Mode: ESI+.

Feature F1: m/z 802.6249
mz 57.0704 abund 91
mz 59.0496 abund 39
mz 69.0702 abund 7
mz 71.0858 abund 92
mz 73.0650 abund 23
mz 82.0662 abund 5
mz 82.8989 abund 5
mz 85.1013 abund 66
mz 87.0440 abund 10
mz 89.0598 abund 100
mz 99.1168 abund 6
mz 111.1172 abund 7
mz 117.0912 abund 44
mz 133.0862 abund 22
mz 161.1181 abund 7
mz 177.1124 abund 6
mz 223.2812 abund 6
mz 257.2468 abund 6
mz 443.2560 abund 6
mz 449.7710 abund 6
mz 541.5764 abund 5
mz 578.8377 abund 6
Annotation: C41H88NO13+; most likely C41H84O13 as [M+NH4]+. No structure assigned. Likely class: Organooxygen compounds. Retention time: 8.2 min.
Assigned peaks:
  257.2468 = C16H33O2+
  177.1124 = C8H17O4+
  161.1181 = C8H17O3+
  133.0862 = C6H13O3+
  117.0912 = C6H13O2+
  111.1172 = C8H15+
  99.1168 = C7H15+
  89.0598 = C4H9O2+
  87.0440 = C4H7O2+
  85.1013 = C6H13+
  73.0650 = C4H9O+
  71.0858 = C5H11+
  69.0702 = C5H9+
  59.0496 = C3H7O+
  57.0704 = C4H9+
Ranked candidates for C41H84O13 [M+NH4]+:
  CCCCCCCCCCCCOCC(C)OCC(C)OCC(C)OCC(C)OCC(C)OCCOCCOCCOCCOCCOCCOCCO (in silico) 0.14
  not listed 0.86

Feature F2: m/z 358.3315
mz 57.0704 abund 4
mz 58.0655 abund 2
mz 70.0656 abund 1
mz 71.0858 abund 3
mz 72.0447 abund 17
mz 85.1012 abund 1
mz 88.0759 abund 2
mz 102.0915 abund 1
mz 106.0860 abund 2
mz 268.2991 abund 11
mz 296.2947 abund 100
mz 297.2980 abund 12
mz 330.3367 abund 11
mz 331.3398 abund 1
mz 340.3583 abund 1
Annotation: C21H44NO3+; most likely C21H43NO3 as [M+H]+. No structure assigned. Retention time: 7.9 min.
Assigned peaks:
  330.3367 = C20H44NO2+ loss of CO
  296.2947 = C19H38NO+ loss of C2H6O2
  268.2991 = C18H38N+ loss of C3H6O3
  72.0447 = C3H6NO+
  57.0704 = C4H9+

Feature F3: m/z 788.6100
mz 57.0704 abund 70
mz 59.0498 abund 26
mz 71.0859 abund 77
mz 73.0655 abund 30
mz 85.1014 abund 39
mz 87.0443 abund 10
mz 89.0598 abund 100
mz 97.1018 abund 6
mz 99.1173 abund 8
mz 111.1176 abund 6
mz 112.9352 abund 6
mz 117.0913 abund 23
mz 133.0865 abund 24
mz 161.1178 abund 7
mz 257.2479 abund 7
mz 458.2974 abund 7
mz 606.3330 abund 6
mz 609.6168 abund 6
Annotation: C40H86NO13+; most likely C40H82O13 as [M+NH4]+. No structure assigned. Likely class: Organooxygen compounds. Retention time: 7.9 min.
Assigned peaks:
  458.2974 = C20H44NO10+
  257.2479 = C16H33O2+
  161.1178 = C8H17O3+
  133.0865 = C6H13O3+
  117.0913 = C6H13O2+
  111.1176 = C8H15+
  99.1173 = C7H15+
  97.1018 = C7H13+
  89.0598 = C4H9O2+
  87.0443 = C4H7O2+
  85.1014 = C6H13+
  73.0655 = C4H9O+
  71.0859 = C5H11+
  59.0498 = C3H7O+
  57.0704 = C4H9+
Ranked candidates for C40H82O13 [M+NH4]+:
  CCCCCCCCCCCCOCC(C)OCC(C)OCC(C)OCC(C)OCCOCCOCCOCCOCCOCCOCCOCCO (in silico) 0.17
  CCCCCCCCCCCCCCCCOCCOCCOCCOCCOCCOCCOCCOCCOCCOCCOCCOCCO 0.03
  not listed 0.80

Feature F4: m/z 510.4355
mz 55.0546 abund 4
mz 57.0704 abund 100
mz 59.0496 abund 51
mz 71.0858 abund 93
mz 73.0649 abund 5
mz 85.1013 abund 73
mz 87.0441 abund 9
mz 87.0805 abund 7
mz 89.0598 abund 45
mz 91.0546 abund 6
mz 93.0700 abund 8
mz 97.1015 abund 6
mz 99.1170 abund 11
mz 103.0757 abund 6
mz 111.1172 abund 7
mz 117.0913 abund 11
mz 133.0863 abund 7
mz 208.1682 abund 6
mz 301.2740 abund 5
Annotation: C27H60NO7+; most likely C27H56O7 as [M+NH4]+. No structure assigned. Retention time: 8.0 min.
Assigned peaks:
  117.0913 = C6H13O2+
  111.1172 = C8H15+
  103.0757 = C5H11O2+
  99.1170 = C7H15+
  97.1015 = C7H13+
  93.0700 = C7H9+
  91.0546 = C7H7+
  87.0805 = C5H11O+
  87.0441 = C4H7O2+
  85.1013 = C6H13+
  73.0649 = C4H9O+
  71.0858 = C5H11+
  59.0496 = C3H7O+
  57.0704 = C4H9+
  55.0546 = C4H7+
Ranked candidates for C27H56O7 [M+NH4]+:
  CCCCCCCCCCCOCC(C)OCC(C)OCC(C)OCC(C)OCCOCCO (in silico) 0.22
  not listed 0.78

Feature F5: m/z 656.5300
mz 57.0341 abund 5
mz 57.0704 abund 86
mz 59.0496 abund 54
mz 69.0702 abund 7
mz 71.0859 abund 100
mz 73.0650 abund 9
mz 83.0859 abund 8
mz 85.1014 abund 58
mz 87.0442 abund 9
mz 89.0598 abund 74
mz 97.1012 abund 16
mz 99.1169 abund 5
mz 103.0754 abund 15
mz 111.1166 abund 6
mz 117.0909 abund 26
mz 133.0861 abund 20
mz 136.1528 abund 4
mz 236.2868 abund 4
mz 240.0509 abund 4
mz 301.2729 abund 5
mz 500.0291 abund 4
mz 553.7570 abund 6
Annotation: C34H74NO10+; most likely C34H70O10 as [M+NH4]+. No structure assigned. Retention time: 8.1 min.
Assigned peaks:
  301.2729 = C18H37O3+
  117.0909 = C6H13O2+
  111.1166 = C8H15+
  103.0754 = C5H11O2+
  99.1169 = C7H15+
  97.1012 = C7H13+
  87.0442 = C4H7O2+
  85.1014 = C6H13+
  83.0859 = C6H11+
  73.0650 = C4H9O+
  71.0859 = C5H11+
  69.0702 = C5H9+
  59.0496 = C3H7O+
  57.0704 = C4H9+
  57.0341 = C3H5O+
Ranked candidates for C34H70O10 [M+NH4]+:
  CCCCCCCCCCCCOCC(C)OCC(C)OCC(C)OCC(C)OCCOCCOCCOCCOCCO 0.26
  CCCCCCCCCCCCCOCC(C)OCC(C)OCC(C)OCCOCCOCCOCCOCCOCCO 0.06
  not listed 0.68

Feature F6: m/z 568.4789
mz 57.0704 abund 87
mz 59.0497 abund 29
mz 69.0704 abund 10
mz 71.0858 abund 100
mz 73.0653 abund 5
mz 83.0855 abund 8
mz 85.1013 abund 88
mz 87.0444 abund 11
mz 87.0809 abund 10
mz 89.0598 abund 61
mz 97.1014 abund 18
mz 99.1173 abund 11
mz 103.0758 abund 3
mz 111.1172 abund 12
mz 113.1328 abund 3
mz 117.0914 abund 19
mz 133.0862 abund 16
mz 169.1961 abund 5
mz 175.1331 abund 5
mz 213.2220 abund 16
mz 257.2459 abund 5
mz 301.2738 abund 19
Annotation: C30H66NO8+; most likely C30H62O8 as [M+NH4]+. No structure assigned. Likely class: Organooxygen compounds. Retention time: 8.2 min.
Assigned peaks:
  301.2738 = C18H37O3+
  213.2220 = C14H29O+
  175.1331 = C9H19O3+
  169.1961 = C12H25+
  117.0914 = C6H13O2+
  111.1172 = C8H15+
  99.1173 = C7H15+
  97.1014 = C7H13+
  87.0809 = C5H11O+
  87.0444 = C4H7O2+
  85.1013 = C6H13+
  83.0855 = C6H11+
  73.0653 = C4H9O+
  71.0858 = C5H11+
  69.0704 = C5H9+
  59.0497 = C3H7O+
  57.0704 = C4H9+

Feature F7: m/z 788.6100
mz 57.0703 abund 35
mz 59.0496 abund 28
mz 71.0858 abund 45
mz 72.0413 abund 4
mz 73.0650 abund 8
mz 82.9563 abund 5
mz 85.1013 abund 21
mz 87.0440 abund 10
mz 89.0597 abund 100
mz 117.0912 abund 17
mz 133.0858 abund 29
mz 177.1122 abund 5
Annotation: C40H86NO13+; most likely C40H82O13 as [M+NH4]+. No structure assigned. Likely class: Organooxygen compounds. Retention time: 8.4 min.
Assigned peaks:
  177.1122 = C8H17O4+
  133.0858 = C6H13O3+
  117.0912 = C6H13O2+
  89.0597 = C4H9O2+
  87.0440 = C4H7O2+
  85.1013 = C6H13+
  73.0650 = C4H9O+
  71.0858 = C5H11+
  59.0496 = C3H7O+
  57.0703 = C4H9+
Ranked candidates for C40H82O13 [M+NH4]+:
  CCCCCCCCCCCCOCC(C)OCC(C)OCC(C)OCC(C)OCCOCCOCCOCCOCCOCCOCCOCCO (in silico) 0.17
  CCCCCCCCCCCCCCCCOCCOCCOCCOCCOCCOCCOCCOCCOCCOCCOCCOCCO 0.03
  not listed 0.80

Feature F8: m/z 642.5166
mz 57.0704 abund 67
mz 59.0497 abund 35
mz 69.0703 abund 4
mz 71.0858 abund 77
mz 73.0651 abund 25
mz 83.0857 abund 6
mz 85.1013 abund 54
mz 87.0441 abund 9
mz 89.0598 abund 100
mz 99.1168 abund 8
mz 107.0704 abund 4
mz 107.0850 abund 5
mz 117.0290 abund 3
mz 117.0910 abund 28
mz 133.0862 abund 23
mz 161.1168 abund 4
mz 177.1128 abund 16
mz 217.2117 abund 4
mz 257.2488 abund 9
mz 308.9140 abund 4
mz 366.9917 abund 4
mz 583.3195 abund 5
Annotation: C33H72NO10+; most likely C33H68O10 as [M+NH4]+. No structure assigned. Retention time: 7.8 min.
Assigned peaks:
  177.1128 = C8H17O4+
  161.1168 = C8H17O3+
  133.0862 = C6H13O3+
  117.0910 = C6H13O2+
  107.0850 = C8H11+
  107.0704 = C4H11O3+
  99.1168 = C7H15+
  89.0598 = C4H9O2+
  87.0441 = C4H7O2+
  85.1013 = C6H13+
  83.0857 = C6H11+
  73.0651 = C4H9O+
  71.0858 = C5H11+
  59.0497 = C3H7O+
  57.0704 = C4H9+
Ranked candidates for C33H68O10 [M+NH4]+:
  CCCCCCCCCCCCCCCOCCOCCOCCOCCOCCOCCOCCOCCOCCO 0.30
  not listed 0.70

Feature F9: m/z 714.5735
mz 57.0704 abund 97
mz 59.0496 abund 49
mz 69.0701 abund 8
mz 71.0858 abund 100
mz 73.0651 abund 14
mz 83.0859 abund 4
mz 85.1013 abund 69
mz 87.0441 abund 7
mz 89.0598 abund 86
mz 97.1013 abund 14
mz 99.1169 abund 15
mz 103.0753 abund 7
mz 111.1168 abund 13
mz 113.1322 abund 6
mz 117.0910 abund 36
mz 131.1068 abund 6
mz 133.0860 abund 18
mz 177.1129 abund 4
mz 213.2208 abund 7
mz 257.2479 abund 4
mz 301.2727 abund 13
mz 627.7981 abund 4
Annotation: C37H80NO11+; most likely C37H76O11 as [M+NH4]+. No structure assigned. Likely class: Organooxygen compounds. Retention time: 8.3 min.
Assigned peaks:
  301.2727 = C18H37O3+
  257.2479 = C16H33O2+
  213.2208 = C14H29O+
  131.1068 = C7H15O2+
  117.0910 = C6H13O2+
  113.1322 = C8H17+
  111.1168 = C8H15+
  103.0753 = C5H11O2+
  99.1169 = C7H15+
  97.1013 = C7H13+
  87.0441 = C4H7O2+
  85.1013 = C6H13+
  73.0651 = C4H9O+
  71.0858 = C5H11+
  69.0701 = C5H9+
  59.0496 = C3H7O+
  57.0704 = C4H9+

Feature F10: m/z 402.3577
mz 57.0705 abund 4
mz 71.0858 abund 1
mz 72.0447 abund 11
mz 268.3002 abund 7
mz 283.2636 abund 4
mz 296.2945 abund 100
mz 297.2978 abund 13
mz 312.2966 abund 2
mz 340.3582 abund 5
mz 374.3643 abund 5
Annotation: Ion formula probably C23H48NO4+. Retention time: 7.8 min.
Assigned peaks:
  374.3643 = C22H48NO3+ loss of CO
  340.3582 = C22H46NO+ loss of CH2O3
  296.2945 = C19H38NO+ loss of C4H10O3
  283.2636 = C18H35O2+ loss of C5H13NO2
  268.3002 = C18H38N+ loss of C5H10O4
  72.0447 = C3H6NO+

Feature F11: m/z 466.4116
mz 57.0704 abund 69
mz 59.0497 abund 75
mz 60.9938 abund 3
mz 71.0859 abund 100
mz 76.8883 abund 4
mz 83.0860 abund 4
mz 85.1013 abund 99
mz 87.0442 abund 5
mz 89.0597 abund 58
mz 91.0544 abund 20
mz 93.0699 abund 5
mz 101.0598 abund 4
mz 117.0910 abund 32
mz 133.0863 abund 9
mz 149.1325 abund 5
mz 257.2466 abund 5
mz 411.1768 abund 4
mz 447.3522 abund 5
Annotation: C25H56NO6+; most likely C25H52O6 as [M+NH4]+. No structure assigned. Retention time: 8.1 min.
Assigned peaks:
  149.1325 = C11H17+
  117.0910 = C6H13O2+
  93.0699 = C7H9+
  91.0544 = C7H7+
  87.0442 = C4H7O2+
  85.1013 = C6H13+
  71.0859 = C5H11+
  59.0497 = C3H7O+
  57.0704 = C4H9+
Ranked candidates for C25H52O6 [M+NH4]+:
  CCCCCCCCCCOC(C)COC(C)COC(C)COC(C)COC(C)CO 0.17
  CCCCCCCCCCOCC(C)OCC(C)OCC(C)OCC(C)OCC(C)O (in silico) 0.16
  not listed 0.67

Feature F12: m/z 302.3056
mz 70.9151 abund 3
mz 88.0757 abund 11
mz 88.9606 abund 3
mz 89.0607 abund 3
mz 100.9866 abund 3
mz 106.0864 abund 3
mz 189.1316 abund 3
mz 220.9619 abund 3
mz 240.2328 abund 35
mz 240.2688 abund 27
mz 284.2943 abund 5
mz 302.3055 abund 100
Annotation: Composition C18H40NO2+; not identified further. Retention time: 8.1 min.
Assigned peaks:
  302.3055 = C18H40NO2+ (precursor)
  284.2943 = C18H38NO+ loss of H2O
  240.2688 = C16H34N+ loss of C2H6O2
  240.2328 = C15H30NO+ loss of C3H10O
  106.0864 = C4H12NO2+ loss of C14H28
  88.0757 = C4H10NO+
Ranked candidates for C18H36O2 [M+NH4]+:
  stearic acid, CCCCCCCCCCCCCCCCCC(=O)O 0.30
  not listed 0.70

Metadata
MS platform: Q Exactive
Run details: run type: standard; method: C18 reverse phase, positive mode, Q Exactive; material: standard mix
Study: CMI - SEED - Cecum Metabolomics
